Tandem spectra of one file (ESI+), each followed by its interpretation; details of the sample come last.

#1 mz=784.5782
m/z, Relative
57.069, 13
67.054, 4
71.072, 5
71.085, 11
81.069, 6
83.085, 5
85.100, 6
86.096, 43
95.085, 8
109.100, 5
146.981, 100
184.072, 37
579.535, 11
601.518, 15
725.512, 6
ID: Tentative: PC 34:0 (C42H84NO8P, [M+Na]+). Elutes at 16.6 min.
Assigned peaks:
- 71.085: C5H11+
- 81.069: C6H9+
- 83.085: C6H11+
- 85.100: C6H13+
- 86.096: C5H12N+
- 95.085: C7H11+
- 109.100: C8H13+
- 146.981: C2H5NaO4P+

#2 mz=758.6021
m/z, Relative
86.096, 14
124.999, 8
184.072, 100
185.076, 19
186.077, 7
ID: Composition C43H85NO7P+; not identified further. Elutes at 16.6 min.
Assigned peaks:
- 86.096: C5H12N+
- 124.999: C2H6O4P+
- 184.072: C5H15NO4P+

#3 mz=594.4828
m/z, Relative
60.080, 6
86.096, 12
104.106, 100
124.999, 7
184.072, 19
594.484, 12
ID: Composition C32H69NO6P+; not identified further. Elutes at 16.6 min.
Assigned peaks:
- 60.080: C3H10N+
- 86.096: C5H12N+
- 104.106: C5H14NO+
- 124.999: C2H6O4P+
- 184.072: C5H15NO4P+
- 594.484: C32H69NO6P+ (precursor)

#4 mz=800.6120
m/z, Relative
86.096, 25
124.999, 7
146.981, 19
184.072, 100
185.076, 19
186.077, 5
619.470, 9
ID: Ion C45H87NO8P+, likely [M+H]+ of C45H86NO8P; structure open. Class: Glycerophospholipids. Elutes at 16.7 min.
Assigned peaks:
- 86.096: C5H12N+
- 124.999: C2H6O4P+
- 184.072: C5H15NO4P+

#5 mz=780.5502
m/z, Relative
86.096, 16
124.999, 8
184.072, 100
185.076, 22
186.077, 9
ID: Ion C44H79NO8P+, likely [M+H]+ of C44H78NO8P; structure open. Elutes at 16.7 min.
Assigned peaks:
- 86.096: C5H12N+
- 124.999: C2H6O4P+
- 184.072: C5H15NO4P+

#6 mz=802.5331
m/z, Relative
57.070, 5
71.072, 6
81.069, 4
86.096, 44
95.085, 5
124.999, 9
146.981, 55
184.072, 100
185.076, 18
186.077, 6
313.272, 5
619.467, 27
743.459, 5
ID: Composition C44H78NNaO8P+; not identified further. Class: Glycerophospholipids. Elutes at 16.7 min.
Assigned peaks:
- 57.070: C4H9+
- 81.069: C6H9+
- 86.096: C5H12N+
- 95.085: C7H11+
- 146.981: C2H5NaO4P+
- 313.272: C19H37O3+
- 743.459: C41H69NaO8P+ (C3H9N lost)

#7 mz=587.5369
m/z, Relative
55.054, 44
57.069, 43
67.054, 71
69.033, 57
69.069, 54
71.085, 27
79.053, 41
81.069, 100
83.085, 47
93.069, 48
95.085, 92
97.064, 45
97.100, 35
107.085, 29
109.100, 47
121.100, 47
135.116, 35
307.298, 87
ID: Composition C39H71O3+; not identified further. Elutes at 16.7 min.
Assigned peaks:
- 55.054: C4H7+
- 57.069: C4H9+
- 67.054: C5H7+
- 69.033: C4H5O+
- 69.069: C5H9+
- 71.085: C5H11+
- 79.053: C6H7+
- 81.069: C6H9+
- 83.085: C6H11+
- 93.069: C7H9+
- 95.085: C7H11+
- 97.064: C6H9O+
- 97.100: C7H13+
- 107.085: C8H11+
- 109.100: C8H13+
- 121.100: C9H13+
- 135.116: C10H15+
- 307.298: C21H39O+

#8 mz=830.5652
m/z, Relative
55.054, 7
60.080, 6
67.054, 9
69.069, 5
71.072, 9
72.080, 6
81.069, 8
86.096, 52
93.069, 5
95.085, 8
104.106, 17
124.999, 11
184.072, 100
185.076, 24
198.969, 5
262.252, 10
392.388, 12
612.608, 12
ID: phosphatidylcholine; PC 40:8; C48H80NO8P; [M+H]+. Elutes at 16.7 min.
Assigned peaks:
- 55.054: C4H7+
- 60.080: C3H10N+
- 67.054: C5H7+
- 69.069: C5H9+
- 72.080: C4H10N+
- 81.069: C6H9+
- 86.096: C5H12N+
- 93.069: C7H9+
- 95.085: C7H11+
- 104.106: C5H14NO+
- 124.999: C2H6O4P+
- 184.072: C5H15NO4P+

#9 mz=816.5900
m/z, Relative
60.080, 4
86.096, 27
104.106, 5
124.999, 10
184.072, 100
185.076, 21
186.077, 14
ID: [M+H]+ of PC O-40:8, C48H82NO7P (rule-based lipid annotation). Sum composition; the individual chains are not resolved. Elutes at 16.7 min.
Assigned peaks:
- 60.080: C3H10N+
- 86.096: C5H12N+
- 104.106: C5H14NO+
- 124.999: C2H6O4P+
- 184.072: C5H15NO4P+

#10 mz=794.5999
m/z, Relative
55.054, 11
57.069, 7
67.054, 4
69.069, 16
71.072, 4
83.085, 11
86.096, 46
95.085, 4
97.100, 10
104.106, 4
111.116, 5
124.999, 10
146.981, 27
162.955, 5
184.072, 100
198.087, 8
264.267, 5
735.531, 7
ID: Composition C44H86NNaO7P+; not identified further. This ion alone may not settle the call. Elutes at 16.7 min.
Assigned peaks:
- 55.054: C4H7+
- 57.069: C4H9+
- 67.054: C5H7+
- 69.069: C5H9+
- 83.085: C6H11+
- 86.096: C5H12N+
- 95.085: C7H11+
- 97.100: C7H13+
- 104.106: C5H14NO+
- 111.116: C8H15+
- 146.981: C2H5NaO4P+
- 264.267: C18H34N+

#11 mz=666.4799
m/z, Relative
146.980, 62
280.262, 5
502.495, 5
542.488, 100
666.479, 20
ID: Ion C36H70NNaO6P+, likely [M+Na]+ of C36H70NO6P; structure open. Elutes at 16.8 min.
Assigned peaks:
- 146.980: C2H5NaO4P+
- 280.262: C18H34NO+
- 502.495: C34H64NO+ (C2H6NaO5P lost)
- 542.488: C34H65NNaO2+ (C2H5O4P lost)
- 666.479: C36H70NNaO6P+ (precursor)
Chance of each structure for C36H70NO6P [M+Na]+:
- CCCCCCCCCCCCCC=CC(O)C(COP1(=O)OCCO1)NC(=O)CCCCCCCCCCCCCCC (in silico) 0.21
- none of these 0.79

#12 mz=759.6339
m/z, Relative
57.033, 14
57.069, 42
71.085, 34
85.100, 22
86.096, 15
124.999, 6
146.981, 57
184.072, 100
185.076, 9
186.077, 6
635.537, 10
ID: Ion C43H88N2O6P+, likely [M+H]+ of C43H87N2O6P; structure open. Elutes at 16.9 min.
Assigned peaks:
- 57.033: C3H5O+
- 57.069: C4H9+
- 71.085: C5H11+
- 85.100: C6H13+
- 86.096: C5H12N+
- 124.999: C2H6O4P+
- 184.072: C5H15NO4P+

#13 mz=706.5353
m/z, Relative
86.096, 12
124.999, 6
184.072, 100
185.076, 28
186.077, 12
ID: Ion C38H77NO8P+, likely [M+H]+ of C38H76NO8P; structure open. Elutes at 16.9 min.
Assigned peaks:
- 86.096: C5H12N+
- 124.999: C2H6O4P+
- 184.072: C5H15NO4P+

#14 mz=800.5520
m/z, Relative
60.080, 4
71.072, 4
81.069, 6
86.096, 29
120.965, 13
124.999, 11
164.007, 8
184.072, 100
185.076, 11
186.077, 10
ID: Composition C45H80NNaO7P+; not identified further. Class: Glycerophospholipids. This ion alone may not settle the call. Elutes at 17.0 min.
Assigned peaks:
- 60.080: C3H10N+
- 81.069: C6H9+
- 86.096: C5H12N+
- 164.007: C2H8NNaO4P+

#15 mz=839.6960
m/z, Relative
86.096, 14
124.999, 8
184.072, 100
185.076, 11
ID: Lipid: SM 44:3;O2 (C49H95N2O6P, [M+H]+). Elutes at 17.1 min.
Assigned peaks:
- 86.096: C5H12N+
- 124.999: C2H6O4P+
- 184.072: C5H15NO4P+

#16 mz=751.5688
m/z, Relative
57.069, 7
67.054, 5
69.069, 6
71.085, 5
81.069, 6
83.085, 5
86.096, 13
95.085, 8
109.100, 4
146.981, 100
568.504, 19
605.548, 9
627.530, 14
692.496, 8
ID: Ion C41H81N2NaO6P+, likely [M+Na]+ of C41H81N2O6P; structure open. Elutes at 17.1 min.
Assigned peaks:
- 57.069: C4H9+
- 67.054: C5H7+
- 69.069: C5H9+
- 71.085: C5H11+
- 81.069: C6H9+
- 83.085: C6H11+
- 86.096: C5H12N+
- 95.085: C7H11+
- 109.100: C8H13+
- 146.981: C2H5NaO4P+
- 692.496: C38H72NNaO6P+ (C3H9N lost)

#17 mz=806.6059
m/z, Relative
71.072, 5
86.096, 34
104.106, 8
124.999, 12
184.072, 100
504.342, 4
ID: The ion is best explained as C47H85NO7P+. Elutes at 17.1 min.
Assigned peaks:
- 86.096: C5H12N+
- 104.106: C5H14NO+
- 124.999: C2H6O4P+
- 184.072: C5H15NO4P+
- 504.342: C26H51NO6P+

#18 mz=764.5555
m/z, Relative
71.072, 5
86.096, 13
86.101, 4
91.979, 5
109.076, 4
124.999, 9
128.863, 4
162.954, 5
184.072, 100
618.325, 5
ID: Lipid: PC O-36:6 (C44H78NO7P, [M+H]+). Elutes at 17.2 min.
Assigned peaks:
- 86.096: C5H12N+
- 124.999: C2H6O4P+
- 184.072: C5H15NO4P+

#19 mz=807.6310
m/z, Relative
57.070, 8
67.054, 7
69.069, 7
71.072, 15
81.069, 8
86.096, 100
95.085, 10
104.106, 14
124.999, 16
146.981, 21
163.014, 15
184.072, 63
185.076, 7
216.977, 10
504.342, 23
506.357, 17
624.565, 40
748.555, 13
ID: Ion C45H89N2NaO6P+, likely [M+Na]+ of C45H89N2O6P; structure open. Elutes at 17.2 min.
Assigned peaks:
- 57.070: C4H9+
- 67.054: C5H7+
- 69.069: C5H9+
- 81.069: C6H9+
- 86.096: C5H12N+
- 95.085: C7H11+
- 104.106: C5H14NO+
- 146.981: C2H5NaO4P+
- 504.342: C26H51NO6P+
- 506.357: C26H53NO6P+
- 748.555: C42H80NNaO6P+ (C3H9N lost)

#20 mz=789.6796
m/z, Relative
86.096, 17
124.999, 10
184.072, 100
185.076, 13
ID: Lipid: SM 40:0;O2 (C45H93N2O6P, [M+H]+). Elutes at 17.3 min.
Assigned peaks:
- 86.096: C5H12N+
- 124.999: C2H6O4P+
- 184.072: C5H15NO4P+

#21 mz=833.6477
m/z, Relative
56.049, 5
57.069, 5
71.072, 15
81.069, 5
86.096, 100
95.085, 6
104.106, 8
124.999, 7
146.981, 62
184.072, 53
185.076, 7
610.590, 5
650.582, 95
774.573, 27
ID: Ion C47H91N2NaO6P+, likely [M+Na]+ of C47H91N2O6P; structure open. Elutes at 17.4 min.
Assigned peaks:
- 56.049: C3H6N+
- 57.069: C4H9+
- 81.069: C6H9+
- 86.096: C5H12N+
- 95.085: C7H11+
- 104.106: C5H14NO+
- 146.981: C2H5NaO4P+
- 774.573: C44H82NNaO6P+ (C3H9N lost)

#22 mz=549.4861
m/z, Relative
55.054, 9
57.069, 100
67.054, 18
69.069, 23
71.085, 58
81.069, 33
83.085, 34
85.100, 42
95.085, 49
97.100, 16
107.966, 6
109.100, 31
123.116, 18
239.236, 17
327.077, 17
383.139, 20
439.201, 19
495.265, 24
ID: Composition C35H65O4+; not identified further. Elutes at 17.9 min.
Assigned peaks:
- 55.054: C4H7+
- 57.069: C4H9+
- 67.054: C5H7+
- 69.069: C5H9+
- 71.085: C5H11+
- 81.069: C6H9+
- 83.085: C6H11+
- 85.100: C6H13+
- 95.085: C7H11+
- 97.100: C7H13+
- 109.100: C8H13+
- 123.116: C9H15+
- 239.236: C16H31O+

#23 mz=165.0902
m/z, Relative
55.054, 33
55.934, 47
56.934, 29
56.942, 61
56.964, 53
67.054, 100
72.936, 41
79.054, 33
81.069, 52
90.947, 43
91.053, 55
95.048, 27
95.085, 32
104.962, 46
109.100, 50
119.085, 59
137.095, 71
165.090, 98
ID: Composition C10H13O2+; not identified further. Elutes at 18.5 min.
Assigned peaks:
- 55.054: C4H7+ (C6H6O2 lost)
- 67.054: C5H7+ (C5H6O2 lost)
- 79.054: C6H7+ (C4H6O2 lost)
- 81.069: C6H9+ (C4H4O2 lost)
- 91.053: C7H7+ (C3H6O2 lost)
- 95.048: C6H7O+ (C4H6O lost)
- 95.085: C7H11+ (C3H2O2 lost)
- 109.100: C8H13+ (C2O2 lost)
- 119.085: C9H11+ (CH2O2 lost)
- 137.095: C9H13O+ (CO lost)
- 165.090: C10H13O2+ (precursor)
Chance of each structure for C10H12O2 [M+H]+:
- C=C1CCC2C(C)=COC(=O)C12 0.07
- 3-ethylidene-4,5,6,7-tetrahydro-2-benzofuran-1-one, CC=C1OC(=O)C2=C1CCCC2 0.05
- 3,6-dimethyl-5,6-dihydro-4H-2-benzofuran-1-one, CC1=C2CCC(C)C=C2C(=O)O1 0.03
- none of these 0.85

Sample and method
Organism: Homo sapiens
Acquired on: Orbitrap Fusion Lumos
Group: suite 3 material A
Method: C18 HSS T3, positive mode
Material: plasma (NIST RM 8231 suite)
Extract: cold ethanol protein precipitation
Study: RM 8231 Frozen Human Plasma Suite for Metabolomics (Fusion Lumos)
